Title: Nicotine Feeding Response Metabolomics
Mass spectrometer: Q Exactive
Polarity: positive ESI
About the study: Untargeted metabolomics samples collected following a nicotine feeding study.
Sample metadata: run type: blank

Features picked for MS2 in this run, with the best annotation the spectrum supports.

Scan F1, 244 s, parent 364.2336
strong (>30%): 97.065 [C6H9O+] 99.044 [C5H7O2+] 113.060 [C6H9O2+] 123.081 [C8H11O+] 111.081 [C7H11O+] 101.060 [C5H9O2+] 95.086 [C7H11+]
medium (5-30%): 115.076 [C6H11O2+] 90.977 99.081 [C6H11O+] 55.055 [C4H7+] 121.101 [C9H13+] 71.050 [C4H7O+] 80.948 59.050 [C3H7O+] 57.034 [C3H5O+] 98.068 58.066 95.049 [C6H7O+] 193.896 93.070 [C7H9+] 149.097 [C10H13O+] 69.034 [C4H5O+] 258.797 67.055 [C5H7+] 137.097 [C9H13O+] 110.134 135.959 81.919 64.978
Annotation?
Ion C17H34NO7+, likely [M+NH4]+ of C17H30O7; structure open. (p = 0.93)

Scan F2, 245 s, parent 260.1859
strong (>30%): 198.150 [C11H20NO2+ (C2H6O2 lost)] 99.081 [C6H11O+] 97.065 [C6H9O+] 95.086 [C7H11+] 90.977 127.076 [C7H11O2+] 161.133 [C12H17+ (CH9NO4 lost)] 81.070 [C6H9+] 113.060 [C6H9O2+] 123.081 [C8H11O+]
medium (5-30%): 71.050 [C4H7O+] 109.065 [C7H9O+] 85.065 [C5H9O+] 137.097 [C9H13O+] 121.101 [C9H13+] 183.102 [C10H15O3+ (C3H11NO lost)] 179.143 [C12H19O+ (CH7NO3 lost)] 57.034 [C3H5O+] 135.117 [C10H15+] 165.092 [C10H13O2+ (C3H13NO2 lost)] 83.086 [C6H11+] 197.154 [C12H21O2+ (CH5NO2 lost)] 199.170 [C12H23O2+ (CH3NO2 lost)] 215.165 [C12H23O3+ (CH3NO lost)] 109.101 [C8H13+] 69.070 [C5H9+] 93.070 [C7H9+] 111.081 [C7H11O+] 185.081 125.060 [C7H9O2+] 207.139 [C13H19O2+ (2 H2O + NH3 lost)] 119.086 [C9H11+] 107.086 [C8H11+] 155.107 [C9H15O2+] 169.086 133.102 [C10H13+]
Which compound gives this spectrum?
The ion is C13H26NO4+. (p = 1.00)

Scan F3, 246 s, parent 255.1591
strong (>30%): 123.081 [C8H11O+] 179.107 [C11H15O2+ (C3H8O2 lost)] 95.086 [C7H11+] 97.065 [C6H9O+] 137.097 [C9H13O+] 109.101 [C8H13+] 121.101 [C9H13+] 159.117 [C12H15+ (C2H8O4 lost)] 111.044 [C6H7O2+]
medium (5-30%): 101.060 [C5H9O2+] 177.128 [C12H17O+ (C2H6O3 lost)] 111.081 [C7H11O+] 239.128 [C13H19O4+ (CH4 lost)] 255.158 [C14H23O4+ (precursor)] 193.123 [C12H17O2+ (C2H6O2 lost)] 99.044 [C5H7O2+] 113.060 [C6H9O2+] 139.076 [C8H11O2+] 219.138 [C14H19O2+ (2 H2O lost)] 161.096 [C11H13O+ (C3H10O3 lost)] 221.117 [C13H17O3+ (CH6O lost)] 237.149 [C14H21O3+ (H2O lost)] 107.086 [C8H11+] 181.086 [C10H13O3+ (C4H10O lost)] 135.117 [C10H15+] 109.065 [C7H9O+] 67.055 [C5H7+] 119.086 [C9H11+] 133.102 [C10H13+] 180.110 123.117 [C9H15+] 227.128 [C12H19O4+ (C2H4 lost)] 163.112 [C11H15O+ (C3H8O3 lost)] 59.050 [C3H7O+] 151.112 [C10H15O+] 81.070 [C6H9+]
Best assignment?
The ion is C14H23O4+. (p = 1.00)

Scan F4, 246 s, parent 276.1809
strong (>30%): 195.139 [C12H19O2+ (CH7NO3 lost)] 177.128 [C12H17O+ (CH9NO4 lost)] 95.086 [C7H11+] 131.071 [C6H11O3+] 99.081 [C6H11O+]
medium (5-30%): 123.081 [C8H11O+] 121.102 [C9H13+] 241.144 [C13H21O4+ (H2O + NH3 lost)] 213.149 [C12H21O3+ (CH5NO2 lost)] 97.065 [C6H9O+] 73.065 [C4H9O+] 59.050 [C3H7O+] 111.081 [C7H11O+] 223.133 [C13H19O3+ (2 H2O + NH3 lost)] 71.049 [C4H7O+] 69.070 [C5H9+] 113.060 [C6H9O2+] 107.086 [C8H11+] 109.101 [C8H13+] 203.105 81.070 [C6H9+] 109.065 [C7H9O+] 259.154 [C13H23O5+ (NH3 lost)] 115.076 [C6H11O2+] 149.133 [C11H17+] 196.143 99.044 [C5H7O2+] 93.070 [C7H9+] 183.102 [C10H15O3+ (C3H11NO2 lost)] 135.117 [C10H15+] 169.086 181.087 [C10H13O3+ (C3H13NO2 lost)] 125.060 [C7H9O2+] 67.055 [C5H7+] 90.977 127.112 [C8H15O+]
Which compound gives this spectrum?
The ion is C13H26NO5+. (p = 1.00)

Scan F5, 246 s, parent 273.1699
strong (>30%): 97.065 [C6H9O+] 123.081 [C8H11O+] 95.086 [C7H11+] 99.044 [C5H7O2+] 101.060 [C5H9O2+] 90.977
medium (5-30%): 109.101 [C8H13+] 113.060 [C6H9O2+] 163.112 [C11H15O+] 179.107 [C11H15O2+ (C3H10O3 lost)] 137.097 [C9H13O+] 221.154 121.102 [C9H13+] 257.126 181.123 [C11H17O2+ (C3H8O3 lost)] 165.092 239.164 197.118 [C11H17O3+ (C3H8O2 lost)] 59.050 [C3H7O+] 139.076 [C8H11O2+] 107.086 [C8H11+] 71.049 [C4H7O+] 99.081 [C6H11O+] 111.081 [C7H11O+] 239.128 [C13H19O4+ (CH6O lost)] 157.086 [C8H13O3+] 133.101 [C10H13+] 125.096 [C8H13O+] 229.144 [C12H21O4+ (C2H4O lost)] 127.076 [C7H11O2+] 109.065 [C7H9O+] 85.065 [C5H9O+] 67.055 [C5H7+] 257.138 [C13H21O5+ (CH4 lost)] 69.070 [C5H9+] 55.055 [C4H7+]
What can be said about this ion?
The ion is C14H25O5+. (p = 0.95)

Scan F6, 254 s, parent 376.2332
strong (>30%): 97.065 [C6H9O+] 99.044 [C5H7O2+] 123.081 [C8H11O+] 101.060 [C5H9O2+] 115.076 [C6H11O2+]
medium (5-30%): 137.097 [C9H13O+] 109.065 [C7H9O+] 95.086 [C7H11+] 111.081 [C7H11O+] 113.060 [C6H9O2+] 157.086 [C8H13O3+] 125.060 [C7H9O2+] 121.102 [C9H13+] 141.092 [C8H13O2+] 165.091 [C10H13O2+] 153.091 [C9H13O2+] 109.102 [C8H13+] 93.070 [C7H9+] 341.197 [C18H29O6+ (H2O + NH3 lost)] 155.107 [C9H15O2+] 139.112 [C9H15O+] 199.097 [C10H15O4+] 55.055 [C4H7+] 143.071 [C7H11O3+] 57.034 [C3H5O+] 125.096 [C8H13O+] 169.086 [C9H13O3+] 79.055 [C6H7+] 149.097 [C10H13O+] 179.107 [C11H15O2+] 99.080 [C6H11O+] 81.070 [C6H9+] 195.102 [C11H15O3+] 139.076 [C8H11O2+] 111.044 [C6H7O2+] 59.050 [C3H7O+]
What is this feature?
The ion is C18H34NO7+. (p = 0.98)

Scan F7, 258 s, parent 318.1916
strong (>30%): 97.065 [C6H9O+] 99.044 [C5H7O2+] 101.060 [C5H9O2+] 115.076 [C6H11O2+] 123.081 [C8H11O+] 113.060 [C6H9O2+] 99.081 [C6H11O+]
medium (5-30%): 95.086 [C7H11+] 137.097 [C9H13O+] 157.086 [C8H13O3+] 109.101 [C8H13+] 109.065 [C7H9O+] 111.081 [C7H11O+] 127.076 [C7H11O2+] 125.060 [C7H9O2+] 59.050 [C3H7O+] 69.070 [C5H9+] 155.107 [C9H15O2+] 165.091 [C10H13O2+] 121.101 [C9H13+] 141.091 [C8H13O2+] 169.087 [C9H13O3+] 139.076 [C8H11O2+] 55.055 [C4H7+] 283.154 [C15H23O5+ (H2O + NH3 lost)] 85.065 [C5H9O+] 111.044 [C6H7O2+] 107.086 [C8H11+] 57.034 [C3H5O+] 81.070 [C6H9+] 143.071 [C7H11O3+] 73.065 [C4H9O+] 139.112 [C9H15O+] 300.290 179.107 98.068
Which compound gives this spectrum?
The ion is C15H28NO6+. (p = 0.98)

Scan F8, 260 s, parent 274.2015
strong (>30%): 123.081 [C8H11O+] 163.112 [C11H15O+] 99.044 [C5H7O2+] 97.065 [C6H9O+] 95.086 [C7H11+] 221.154 [C14H21O2+ (2 H2O + NH3 lost)] 121.101 [C9H13+] 113.060 [C6H9O2+] 99.080 [C6H11O+]
medium (5-30%): 109.101 [C8H13+] 101.060 [C5H9O2+] 181.123 [C11H17O2+ (C3H11NO2 lost)] 111.081 [C7H11O+] 135.117 [C10H15+] 71.049 [C4H7O+] 119.086 [C9H11+] 165.092 137.097 [C9H13O+] 125.096 [C8H13O+] 115.076 [C6H11O2+] 124.084 90.977 81.070 [C6H9+] 203.143 [C14H19O+ (H9NO3 lost)] 85.029 [C4H5O2+] 139.076 [C8H11O2+] 141.091 [C8H13O2+] 111.044 [C6H7O2+] 123.117 [C9H15+] 85.065 [C5H9O+] 239.164 [C14H23O3+ (H2O + NH3 lost)] 67.055 [C5H7+] 257.139 55.055 [C4H7+] 83.086 [C6H11+] 109.065 [C7H9O+]
Identity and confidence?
Ion C14H28NO4+, likely [M+NH4]+ of C14H24O4; structure open. (p = 0.96)
